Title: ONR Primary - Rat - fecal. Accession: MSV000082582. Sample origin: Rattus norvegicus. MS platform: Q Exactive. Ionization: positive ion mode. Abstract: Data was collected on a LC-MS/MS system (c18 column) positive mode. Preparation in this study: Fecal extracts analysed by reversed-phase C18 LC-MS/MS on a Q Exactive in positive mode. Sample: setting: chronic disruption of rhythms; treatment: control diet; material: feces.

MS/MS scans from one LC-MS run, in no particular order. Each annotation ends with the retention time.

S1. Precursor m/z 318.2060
[81.0702, 0.11] (C6H9+)
[86.0967, 0.11] (C5H12N+)
[95.0856, 0.08] (C7H11+)
[107.0852, 0.10] (C8H11+)
[109.1009, 0.07] (C8H13+)
[147.1167, 0.08] (C11H15+)
[148.0756, 0.60] (C9H10NO+)
[166.0862, 0.63] (C9H12NO2+)
[175.0368, 0.06]
[194.0814, 0.30] (C10H12NO3+)
[299.1250, 0.08]
[300.1953, 1.00] (C19H26NO2+ (H2O lost))
[301.1534, 0.08]
[318.2054, 0.62] (C19H28NO3+ precursor)
Annotation: The ion is C19H28NO3+. Confidence 1.00. Elutes at 3.2 min.

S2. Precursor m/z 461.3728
[72.0810, 0.28] (C4H10N+)
[81.0699, 0.09] (C6H9+)
[95.0855, 0.05] (C7H11+)
[107.0855, 0.08] (C8H11+)
[119.0854, 0.04] (C9H11+)
[121.1009, 0.04] (C9H13+)
[126.0912, 0.11] (C7H12NO+)
[147.1168, 0.04] (C11H15+)
[159.1176, 0.04] (C12H15+)
[161.1323, 0.07] (C12H17+)
[187.1483, 0.04] (C14H19+)
[443.3643, 0.11] (C28H47N2O2+ (H2O lost))
[444.3471, 0.31] (C28H46NO3+ (NH3 lost))
[461.3737, 1.00] (C28H49N2O3+ precursor)
Annotation: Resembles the [M+H]+ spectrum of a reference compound (CC(CCC(=O)NCCCCN)C1CCC2C3CCC4CC(O)CCC4(C)C3CCC12C, m/z 447.3945); the precursor differs by +O -H2. That gives C28H48N2O3 ([M+H]+). The link is tentative. Elutes at 4.1 min.

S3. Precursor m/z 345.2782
[67.0545, 0.26] (C5H7+)
[81.0700, 0.38] (C6H9+)
[93.0699, 0.31] (C7H9+)
[95.0855, 0.48] (C7H11+)
[107.0855, 0.69] (C8H11+)
[109.1011, 0.29] (C8H13+)
[121.1011, 0.58] (C9H13+)
[135.1167, 1.00] (C10H15+)
[147.1167, 0.26] (C11H15+)
[149.1325, 0.50] (C11H17+)
[163.1482, 0.23] (C12H19+)
[235.1692, 0.33] (C15H23O2+)
[249.1848, 0.46] (C16H25O2+ (C7H12 lost))
[345.2788, 0.56] (C23H37O2+ precursor)
Annotation: The ion is C23H37O2+. Confidence 0.99. Elutes at 4.6 min.
Ranked candidates: CC(CCC(=O)O)C1CCC2C1CCC1C2CCC2CC(O)CCC21C as [M+H-H2O]+ 0.13; CC(CCC(=O)O)C1CCC2C3CCC4CC(O)CCC4C3CCC12C as [M+H-H2O]+ 0.09; Cardanolide, CC12CCCCC1CCC1C2CCC2(C)C(C3COC(=O)C3)CCC12 as [M+H]+ 0.03; none of these 0.75

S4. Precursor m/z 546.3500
[70.0655, 0.04] (C4H8N+)
[86.0965, 0.15] (C5H12N+)
[110.0713, 0.85] (C5H8N3+)
[156.0769, 1.00] (C6H10N3O2+)
[314.8122, 0.04]
[546.3508, 0.40] (C30H48N3O6+ precursor)
Annotation: C30H48N3O6+; most likely C30H47N3O6 as [M+H]+. No structure assigned. Confidence 0.97. Elutes at 3.6 min.
Ranked candidates for C30H47N3O6 [M+H]+: CC(CCC(=O)O)C1CCC2C3C(O)CC4CC(NC(Cc5cnc[nH]5)C(=O)O)CCC4(C)C3CC(O)C12C 0.11; His-CA, CC(CCC(=O)NC(Cc1cnc[nH]1)C(=O)O)C1CCC2C3C(O)CC4CC(O)CCC4(C)C3CC(O)C12C 0.04; CC(CCC(=O)c1ncc(CC(N)C(=O)O)[nH]1)C1CCC2C3C(O)CC4CC(O)CCC4(C)C3CC(O)C12C 0.04; none of these 0.81

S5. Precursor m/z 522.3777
[75.0266, 0.07]
[86.0965, 0.88] (C5H12N+)
[107.0853, 0.10] (C8H11+)
[109.1012, 0.07] (C8H13+)
[119.0848, 0.08] (C9H11+)
[128.1167, 0.07]
[132.1017, 1.00] (C6H14NO2+)
[147.0762, 0.10]
[147.1171, 0.07] (C11H15+)
[148.0035, 0.12]
[161.1325, 0.10] (C12H17+)
[185.1328, 0.10] (C14H17+)
[337.2550, 0.12]
[468.3508, 0.08]
Annotation: C30H52NO6+; most likely C30H51NO6 as [M+H]+. No structure assigned. Likely class: Steroids and steroid derivatives. Confidence 0.90. Elutes at 4.8 min.
Ranked candidates for C30H51NO6 [M+H]+: CC(C)CC(NC(=O)CCC(C)C1CCC2C3C(O)C(O)C4CC(O)CCC4(C)C3CCC12C)C(=O)O (in silico) 0.20; Ile/Leu-gMCA, CCC(C)C(NC(=O)CCC(C)C1CCC2C3C(O)C(O)C4CC(O)CCC4(C)C3CCC12C)C(=O)O (in silico) 0.03; none of these 0.77

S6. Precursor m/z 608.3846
[86.0964, 0.06]
[87.0441, 0.11] (C4H7O2+)
[89.0597, 1.00] (C4H9O2+)
[133.0858, 0.67] (C6H13O3+)
[177.1122, 0.12] (C8H17O4+)
Annotation: The ion is C26H58NO14+. Likely class: Organooxygen compounds. Confidence 0.99. Elutes at 3.0 min.

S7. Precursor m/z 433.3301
[81.0700, 0.43] (C6H9+)
[95.0859, 0.34] (C7H11+)
[107.0855, 0.47] (C8H11+)
[109.1010, 0.63] (C8H13+)
[121.1015, 0.40] (C9H13+)
[133.1015, 0.35] (C10H13+)
[145.1010, 0.42] (C11H13+)
[157.1017, 0.34] (C12H13+)
[159.1165, 0.42] (C12H15+)
[253.1950, 0.50]
[266.1017, 0.57]
[379.2999, 1.00] (C27H39O+ (3 H2O lost))
[397.3102, 0.96] (C27H41O2+ (2 H2O lost))
[415.3225, 0.52]
Annotation: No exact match. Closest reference: cholic acid, CC(CCC(=O)O)C1CCC2C3C(O)CC4CC(O)CCC4(C)C3CC(O)C12C ([M+H-H2O]+ 391.2843), shifted by +42.0470 (+C3H6). Ion formula C27H45O4+. The formula is firmer than the structure. Elutes at 4.0 min.

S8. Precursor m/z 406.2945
[81.0702, 0.03] (C6H9+)
[93.0698, 0.05] (C7H9+)
[95.0855, 0.05] (C7H11+)
[109.1014, 0.03] (C8H13+)
[145.1009, 0.03] (C11H13+)
[147.1160, 0.04] (C11H15+)
[157.1013, 0.03] (C12H13+)
[159.1163, 0.05] (C12H15+)
[197.1321, 0.02]
[352.2349, 0.02]
[353.2482, 0.05]
[388.2853, 0.40] (C24H38NO3+ (H2O lost))
[389.2904, 0.02]
[406.2953, 1.00] (C24H40NO4+ precursor)
Annotation: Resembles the [M+H]+ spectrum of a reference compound (COC(=O)CCC(C)C1CCC2C3CC(=O)C4CC(O)CCC4(C)C3CCC12C, m/z 405.2999); the precursor differs by +N -CH. So [M+H]+ of C24H39NO4. Treat the relationship as a lead only. Elutes at 3.8 min.

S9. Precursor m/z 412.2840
[76.0395, 0.62] (C2H6NO2+)
[81.0700, 0.27] (C6H9+)
[95.0855, 0.31] (C7H11+)
[107.0855, 0.33] (C8H11+)
[158.0813, 0.27] (C7H12NO3+)
[159.1167, 0.34] (C12H15+)
[169.1011, 0.28] (C13H13+)
[199.1480, 0.32] (C15H19+)
[209.1325, 0.52] (C16H17+)
[213.1637, 0.32] (C16H21+)
[227.1432, 0.35] (C16H19O+)
[319.2419, 0.62] (C24H31+ (C2H7NO3 lost))
[337.2522, 1.00] (C24H33O+ (C2H5NO2 lost))
[412.2863, 0.94] (C26H38NO3+ precursor)
Annotation: The ion is C26H38NO3+. Likely class: Steroids and steroid derivatives. Confidence 0.99. Elutes at 4.5 min.

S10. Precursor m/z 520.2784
[69.0703, 0.04]
[86.0965, 1.00] (C5H12N+)
[104.0532, 0.03]
[128.1071, 0.03]
[143.1185, 0.03]
[150.0584, 0.19] (C5H12NO2S+)
[171.1129, 0.08] (C8H15N2O2+)
[173.1285, 0.61] (C8H17N2O2+)
[201.1232, 0.33] (C9H17N2O3+)
[206.1169, 0.06] (C12H16NO2+)
[207.0798, 0.12]
[314.2085, 0.04]
[320.1635, 0.14] (C13H26N3O4S+)
Annotation: C22H42N5O7S+; most likely C22H41N5O7S as [M+H]+. No structure assigned. Likely class: Polypeptides. Confidence 0.99. Elutes at 3.0 min.

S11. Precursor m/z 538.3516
[81.0699, 0.08] (C6H9+)
[107.0854, 0.08] (C8H11+)
[120.0808, 1.00] (C8H10N+)
[135.1169, 0.08] (C10H15+)
[136.0757, 0.47] (C8H10NO+)
[147.1173, 0.08] (C11H15+)
[159.1169, 0.10] (C12H15+)
[161.1324, 0.10] (C12H17+)
[165.0544, 0.40] (C9H9O3+)
[166.0863, 1.00] (C9H12NO2+)
[182.0811, 0.69] (C9H12NO3+)
[321.2574, 0.10] (C24H33+)
[339.2685, 0.10] (C24H35O+)
[520.3428, 0.08] (C33H46NO4+ (H2O lost))
Annotation: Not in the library, but it fragments like Phenylalanine conjugated chenodeoxycholic acid (CC(CCC(=O)NC(Cc1ccccc1)C(=O)O)C1CCC2C3C(O)CC4CC(O)CCC4(C)C3CCC12C) offset by -2.0157 = -H2. Likely C33H47NO5, observed as [M+H]+. The link is tentative. Elutes at 4.8 min.

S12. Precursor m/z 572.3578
[81.0703, 0.04] (C6H9+)
[136.0758, 0.58] (C8H10NO+)
[159.1167, 0.08] (C12H15+)
[161.1328, 0.08] (C12H17+)
[165.0547, 0.51] (C9H9O3+)
[182.0811, 1.00] (C9H12NO3+)
[183.0844, 0.05]
[319.2428, 0.07] (C24H31+)
[337.2519, 0.16] (C24H33O+)
[518.3272, 0.08] (C33H44NO4+ (3 H2O lost))
[536.3337, 0.05]
Annotation: C33H50NO7+; most likely C33H49NO7 as [M+H]+. No structure assigned. Likely class: Steroids and steroid derivatives. Confidence 0.97. Elutes at 4.3 min.

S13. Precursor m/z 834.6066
[159.1169, 0.03]
[213.1634, 0.04] (C16H21+)
[245.1544, 0.04]
[319.2419, 0.04] (C24H31+)
[337.2519, 0.06] (C24H33O+)
[355.2631, 1.00] (C24H35O2+)
[356.2668, 0.12]
[373.2736, 0.60] (C24H37O3+)
[374.2776, 0.07]
[391.2839, 0.04]
[426.3212, 0.10] (C24H44NO5+)
Annotation: The ion is C48H84NO10+. Confidence 0.95. Elutes at 5.0 min.

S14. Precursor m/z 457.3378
[72.0810, 0.26] (C4H10N+)
[86.0965, 1.00] (C5H12N+)
[185.1645, 0.36] (C10H21N2O+)
[199.1794, 0.16] (C11H23N2O+)
[213.1595, 0.34] (C11H21N2O2+)
[227.1748, 0.13] (C12H23N2O2+)
[231.1704, 0.08] (C11H23N2O3+)
[245.1861, 0.29] (C12H25N2O3+)
Annotation: The ion is C23H45N4O5+. Confidence 1.00. Elutes at 3.4 min.

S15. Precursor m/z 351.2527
[81.0700, 0.57] (C6H9+)
[95.0856, 0.57] (C7H11+)
[107.0853, 0.98] (C8H11+)
[109.1011, 0.59] (C8H13+)
[121.1012, 0.57] (C9H13+)
[133.1011, 0.57] (C10H13+)
[135.1171, 0.48] (C10H15+)
[145.1010, 0.89] (C11H13+)
[147.1167, 0.84] (C11H15+)
[159.1168, 0.52] (C12H15+)
[297.2209, 1.00] (C21H29O+ (3 H2O lost))
[315.2320, 0.90] (C21H31O2+ (2 H2O lost))
[333.2424, 0.56] (C21H33O3+ (H2O lost))
[351.2549, 0.63] (C21H35O4+ precursor)
Annotation: Level 3: related to the [M+H]+ ion of Alfaxalone, CC(=O)C1CCC2C3CCC4CC(O)CCC4(C)C3C(=O)CC12C, with +H2O (+18.0106 Da). That gives C21H35O4+. Treat the relationship as a lead only. Elutes at 3.5 min.

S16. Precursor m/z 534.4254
[72.0811, 0.60] (C4H10N+)
[86.0965, 0.19] (C5H12N+)
[112.0757, 0.24] (C6H10NO+)
[271.2904, 0.04]
[446.3271, 0.47] (C27H44NO4+ (C4H12N2 lost))
[463.3530, 0.07] (C27H47N2O4+ (C4H9N lost))
[517.4014, 0.19] (C31H53N2O4+ (NH3 lost))
[534.4271, 1.00] (C31H56N3O4+ precursor)
Annotation: The ion is C31H56N3O4+. Confidence 1.00. Elutes at 3.4 min.

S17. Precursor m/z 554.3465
[119.0494, 0.04]
[136.0757, 0.73] (C8H10NO+)
[165.0546, 0.57] (C9H9O3+)
[182.0811, 1.00] (C9H12NO3+)
[183.0846, 0.04]
[337.2534, 0.04] (C24H33O+)
Annotation: The ion is C33H48NO6+. Likely class: Steroids and steroid derivatives. Confidence 1.00. Elutes at 4.5 min.

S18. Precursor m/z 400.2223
[81.0699, 0.12] (C6H9+)
[107.0856, 0.16] (C8H11+)
[110.0712, 0.81] (C5H8N3+)
[149.0961, 0.98] (C10H13O+)
[156.0768, 1.00] (C6H10N3O2+)
[206.1286, 0.10] (C11H16N3O+)
[227.1431, 0.17] (C16H19O+)
[245.1534, 0.36] (C16H21O2+)
[252.1345, 0.19] (C12H18N3O3+)
[273.1481, 0.17] (C17H21O3+)
[302.2839, 0.27]
[354.2162, 0.15] (C21H28N3O2+ (CH2O2 lost))
[381.2413, 0.16]
[400.2179, 0.46]
Annotation: C22H30N3O4+; most likely C22H29N3O4 as [M+H]+. No structure assigned. Confidence 0.92. Elutes at 4.2 min.
Ranked candidates for C22H29N3O4 [M+H]+: Cc1cc(C)c2c(c1C)OC(C)(CCC(=O)NC(Cc1cnc[nH]1)C(=O)O)CC2 (in silico) 0.15; none of these 0.85

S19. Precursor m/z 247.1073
[70.0655, 0.04]
[124.0864, 0.09]
[130.0651, 0.29] (C9H8N+ indolylmethyl (quinolinium))
[132.0809, 0.13] (C9H10N+ from *Cc1c[nH]c2ccccc12)
[144.0803, 0.05] (C10H10N+)
[146.0600, 0.23] (C9H8NO+)
[159.0917, 0.93] (C10H11N2+ tryptophan immonium)
[160.0756, 0.05] (C10H10NO+ (C3H5NO2 lost))
[170.0601, 0.15] (C11H8NO+ (C2H7NO2 lost))
[187.0863, 0.10] (C11H11N2O+ (C2H4O2 lost))
[188.0705, 1.00] (C11H10NO2+ from *C(Cc1c[nH]c2ccccc12)C(=O)O)
[201.1021, 0.63] (C12H13N2O+ (CH2O2 lost))
[205.0970, 0.11] (C11H13N2O2+ (C2H2O lost))
[230.0803, 0.04] (C13H12NO3+ (NH3 lost))
Annotation: Putatively N-Acetyltryptophan (C13H14N2O3, [M+H]+): CC(=O)NC(Cc1c[nH]c2ccccc12)C(=O)O. Elutes at 3.0 min.

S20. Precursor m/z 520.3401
[81.0700, 0.12] (C6H9+)
[95.0855, 0.10] (C7H11+)
[107.0855, 0.08] (C8H11+)
[120.0807, 1.00] (C8H10N+)
[136.0755, 0.26] (C8H10NO+)
[159.1171, 0.12] (C12H15+)
[161.1321, 0.11] (C12H17+)
[165.0547, 0.20] (C9H9O3+)
[166.0862, 0.92] (C9H12NO2+)
[182.0811, 0.44] (C9H12NO3+)
[201.1638, 0.08] (C15H21+)
[321.2578, 0.11] (C24H33+)
[337.2527, 0.13] (C24H33O+)
[520.3472, 0.08] (C33H46NO4+ precursor)
Annotation: Ion formula probably C33H46NO4+. Likely class: Steroids and steroid derivatives. Confidence 0.75. Elutes at 4.8 min.

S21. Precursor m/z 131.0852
[91.0542, 0.29] (C7H7+ (C3H4 lost))
[103.0543, 0.02] (C8H7+ (C2H4 lost))
[115.0541, 0.04] (C9H7+ (CH4 lost))
[116.0621, 0.07] (C9H8+•)
[129.0701, 0.10]
[131.0855, 1.00] (C10H11+ precursor)
Annotation: The ion is C10H11+. Confidence 0.94. Elutes at 4.5 min.

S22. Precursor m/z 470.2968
[70.0654, 0.58] (C4H8N+)
[86.0965, 0.06] (C5H12N+)
[143.1179, 0.19] (C7H15N2O+)
[169.0970, 0.06] (C8H13N2O2+)
[171.1128, 0.23] (C8H15N2O2+)
[229.1546, 1.00] (C11H21N2O3+)
[230.1580, 0.05]
[300.1913, 0.06] (C14H26N3O4+)
Annotation: C22H40N5O6+; most likely C22H39N5O6 as [M+H]+. No structure assigned. Likely class: Polypeptides. Confidence 0.98. Elutes at 3.0 min.

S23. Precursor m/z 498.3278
[70.0654, 0.61] (C4H8N+)
[72.0813, 0.03]
[86.0965, 0.47] (C5H12N+)
[110.9169, 0.04]
[111.8474, 0.03]
[143.1183, 0.04]
[166.9806, 0.03]
[171.1129, 0.13] (C8H15N2O2+)
[215.1388, 1.00] (C10H19N2O3+)
Annotation: The ion is C24H44N5O6+. Confidence 1.00. Elutes at 3.0 min.

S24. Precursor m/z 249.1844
[55.0546, 0.18] (C4H7+)
[81.0701, 0.44] (C6H9+)
[93.0698, 0.49] (C7H9+)
[95.0855, 0.68] (C7H11+)
[107.0856, 0.63] (C8H11+)
[109.1011, 0.34] (C8H13+)
[119.0854, 0.24] (C9H11+)
[121.1015, 0.47] (C9H13+)
[133.1017, 0.33] (C10H13+)
[135.1167, 0.64] (C10H15+)
[189.1636, 0.38] (C14H21+ (C2H4O2 lost))
[213.1635, 0.37] (C16H21+ (2 H2O lost))
[231.1744, 0.35] (C16H23O+ (H2O lost))
[249.1848, 1.00] (C16H25O2+ precursor)
Annotation: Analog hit: 7-methylidene-10-oxo-4-propan-2-ylundec-5-enoic acid | C=C(C=CC(CCC(=O)O)C(C)C)CCC(C)=O | [M+H-H2O]+ | delta +14.0157 | +CH2. Ion formula C16H25O2+. Likely change: one more CH2 (methylated form or homolog). The scaffold is a hypothesis. Elutes at 3.4 min.

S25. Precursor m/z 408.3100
[81.0702, 0.13] (C6H9+)
[95.0858, 0.12] (C7H11+)
[107.0856, 0.14] (C8H11+)
[109.1010, 0.13] (C8H13+)
[121.1012, 0.13] (C9H13+)
[133.1013, 0.18] (C10H13+)
[135.1170, 0.14] (C10H15+)
[145.1012, 0.13] (C11H13+)
[147.1165, 0.21] (C11H15+)
[159.1170, 0.39] (C12H15+)
[161.1327, 0.22] (C12H17+)
[337.2504, 0.16]
[355.2632, 1.00] (C24H35O2+ (2 H2O + NH3 lost))
[373.2747, 0.18] (C24H37O3+ (H2O + NH3 lost))
Annotation: C24H42NO4+; most likely C24H38O4 as [M+NH4]+. No structure assigned. Likely class: Steroids and steroid derivatives. Confidence 0.70. Elutes at 4.5 min.
Ranked candidates for C24H38O4 [M+NH4]+: Apocholic acid, CC(CCC(=O)O)C1CCC2=C3CCC4CC(O)CCC4(C)C3CC(O)C21C 0.27; 7alpha-hydroxy-3-oxo-5beta-cholan-24-oate, CC(CCC(=O)O)C1CCC2C3C(O)CC4CC(=O)CCC4(C)C3CCC12C 0.16; none of these 0.57

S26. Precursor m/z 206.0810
[116.0528, 0.08]
[118.0650, 0.64] (C8H8N+ from *c1c[nH]c2ccccc12)
[130.0651, 0.47] (C9H8N+ indolylmethyl (quinolinium))
[131.0727, 0.03]
[132.0809, 0.12] (C9H10N+ from *Cc1c[nH]c2ccccc12)
[144.0810, 0.18] (C10H10N+ (CH2O3 lost))
[146.0599, 0.57] (C9H8NO+ (C2H4O2 lost))
[147.0806, 0.06]
[160.0757, 0.94] (C10H10NO+ (CH2O2 lost))
[170.0602, 0.48] (C11H8NO+ (2 H2O lost))
[188.0705, 1.00] (C11H10NO2+ (H2O lost))
[189.0740, 0.03]
[206.0812, 0.72] (C11H12NO3+ precursor)
Annotation: Level 2: Indolelactic acid | C11H11NO3 | [M+H]+ | O=C(O)C(O)Cc1c[nH]c2ccccc12. Belongs to Indoles and derivatives. Elutes at 2.8 min.

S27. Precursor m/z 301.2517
[81.0701, 0.30] (C6H9+)
[95.0855, 0.37] (C7H11+)
[107.0855, 0.35] (C8H11+)
[109.1012, 0.47] (C8H13+)
[121.1010, 0.35] (C9H13+)
[135.1169, 0.44] (C10H15+)
[147.1166, 0.33] (C11H15+)
[159.1169, 0.30] (C12H15+)
[161.1324, 0.41] (C12H17+)
[175.1481, 0.36] (C13H19+)
[187.1482, 0.37] (C14H19+)
[189.1637, 0.44] (C14H21+)
[283.2415, 1.00] (C21H31+ (H2O lost))
[301.2522, 0.86] (C21H33O+ precursor)
Annotation: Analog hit: 22R-hydroxycholesterol (LMST01010086) | CC(C)CCC(O)C(C)C1CCC2C3CC=C4CC(O)CCC4(C)C3CCC12C | [M+H-H2O]+ | delta -84.0939 | -C6H12. Ion formula C21H33O+. The formula is firmer than the structure. Elutes at 4.4 min.

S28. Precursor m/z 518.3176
[72.0810, 1.00] (C4H10N+)
[74.0603, 0.16] (C3H8NO+)
[86.0965, 0.09] (C5H12N+)
[128.1068, 0.08] (C7H14NO+)
[159.1125, 0.15] (C7H15N2O2+)
[169.0972, 0.09] (C8H13N2O2+)
[173.1281, 0.10] (C8H17N2O2+)
[187.1082, 0.17] (C8H15N2O3+)
[187.1445, 0.07] (C9H19N2O2+)
[201.1237, 0.17] (C9H17N2O3+)
[233.1495, 0.38] (C10H21N2O4+)
[268.1648, 0.13] (C13H22N3O3+)
[288.1551, 0.05] (C12H22N3O5+)
[387.2233, 0.08] (C17H31N4O6+)
Annotation: C23H44N5O8+; most likely C23H43N5O8 as [M+H]+. No structure assigned. Likely class: Carboxylic acids and derivatives. Confidence 0.99. Elutes at 2.9 min.

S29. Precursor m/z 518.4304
[72.0810, 0.55] (C4H10N+)
[112.0756, 0.20] (C6H10NO+)
[140.1068, 0.02]
[412.3220, 0.03]
[430.3312, 0.75] (C27H44NO3+ (C4H12N2 lost))
[431.3352, 0.10]
[447.3576, 0.10]
[501.4044, 0.28] (C31H53N2O3+ (NH3 lost))
[502.4079, 0.04]
[518.4309, 1.00] (C31H56N3O3+ precursor)
Annotation: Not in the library, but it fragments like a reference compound (CC(CCC(=O)NCCCNCCCCN)C1CCC2C3C(O)CC4CC(O)CCC4(C)C3CCC12C) offset by -2.0157 = -H2. Formula C31H55N3O3, [M+H]+. Likely change: two fewer hydrogens (one more ring or double bond). The scaffold is a hypothesis. Elutes at 3.7 min.

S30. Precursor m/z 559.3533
[81.0700, 0.03]
[145.1008, 0.03]
[146.0599, 0.12] (C9H8NO+)
[159.0917, 0.31] (C10H11N2+)
[161.1317, 0.03]
[173.1329, 0.04]
[188.0705, 1.00] (C11H10NO2+)
[205.0970, 0.59] (C11H13N2O2+)
[206.1004, 0.03]
[319.2427, 0.10] (C24H31+)
[322.2032, 0.03]
[337.2514, 0.21] (C24H33O+)
Annotation: The ion is C35H47N2O4+. Likely class: Steroids and steroid derivatives. Confidence 1.00. Elutes at 4.9 min.

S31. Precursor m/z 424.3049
[93.0699, 0.09] (C7H9+)
[95.0855, 0.14] (C7H11+)
[109.1014, 0.26] (C8H13+)
[121.1015, 0.26] (C9H13+)
[133.1015, 0.12] (C10H13+)
[145.1011, 0.15] (C11H13+)
[181.1227, 0.11] (C11H17O2+)
[218.8237, 0.09]
[335.2368, 0.17] (C24H31O+ (H11NO4 lost))
[353.2472, 1.00] (C24H33O2+ (H9NO3 lost))
[354.2521, 0.15]
[370.2433, 0.12]
[371.2594, 0.79] (C24H35O3+ (2 H2O + NH3 lost))
[389.2690, 0.41] (C24H37O4+ (H2O + NH3 lost))
Annotation: C24H42NO5+; most likely C24H38O5 as [M+NH4]+. No structure assigned. Likely class: Steroids and steroid derivatives. Confidence 1.00. Elutes at 4.0 min.
Ranked candidates for C24H38O5 [M+NH4]+: 3-alpha-7-beta-12-keto, CC(CCC(=O)O)C1CCC2C3C(O)CC4CC(O)CCC4(C)C3CC(=O)C12C 0.29; CC(CCC(=O)O)C1CCC2C3C(O)CC4CC(O)CCC4(C)C3C(=O)CC12C 0.07; 3alpha,9alpha-Dihydroxy-11-oxo-5beta-cholan-24-oic Acid, CC(CCC(=O)O)C1CCC2C3CCC4CC(O)CCC4(C)C3(O)C(=O)CC12C 0.05; CC(CCC(=O)O)C1CCC2C3C(=O)C(O)C4CC(O)CCC4(C)C3CCC12C 0.05; CC(CCC(=O)O)C1CCC2C3OC(=O)CC4CC(O)CCC4(C)C3CCC12C 0.03; none of these 0.51

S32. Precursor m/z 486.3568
[86.0964, 0.87] (C5H12N+)
[95.0855, 0.06] (C7H11+)
[123.0802, 0.06] (C8H11O+)
[132.1018, 1.00] (C6H14NO2+)
[145.1012, 0.06] (C11H13+)
[147.1168, 0.07] (C11H15+)
[159.1167, 0.08] (C12H15+)
[161.1328, 0.09] (C12H17+)
[199.1480, 0.06] (C15H19+)
[319.2416, 0.11]
[337.2529, 0.24] (C24H33O+)
[463.2361, 0.09]
[468.3458, 0.11] (C30H46NO3+ (H2O lost))
[486.3587, 0.07] (C30H48NO4+ precursor)
Annotation: C30H48NO4+; most likely C30H51NO6 as [M+H-2H2O]+. No structure assigned. Confidence 0.72. Elutes at 4.8 min.
Ranked candidates for C30H51NO6 [M+H-2H2O]+: CC(C)CC(NC(=O)CCC(C)C1CCC2C3C(O)C(O)C4CC(O)CCC4(C)C3CCC12C)C(=O)O (in silico) 0.14; Ile/Leu-gMCA, CCC(C)C(NC(=O)CCC(C)C1CCC2C3C(O)C(O)C4CC(O)CCC4(C)C3CCC12C)C(=O)O (in silico) 0.06; none of these 0.80
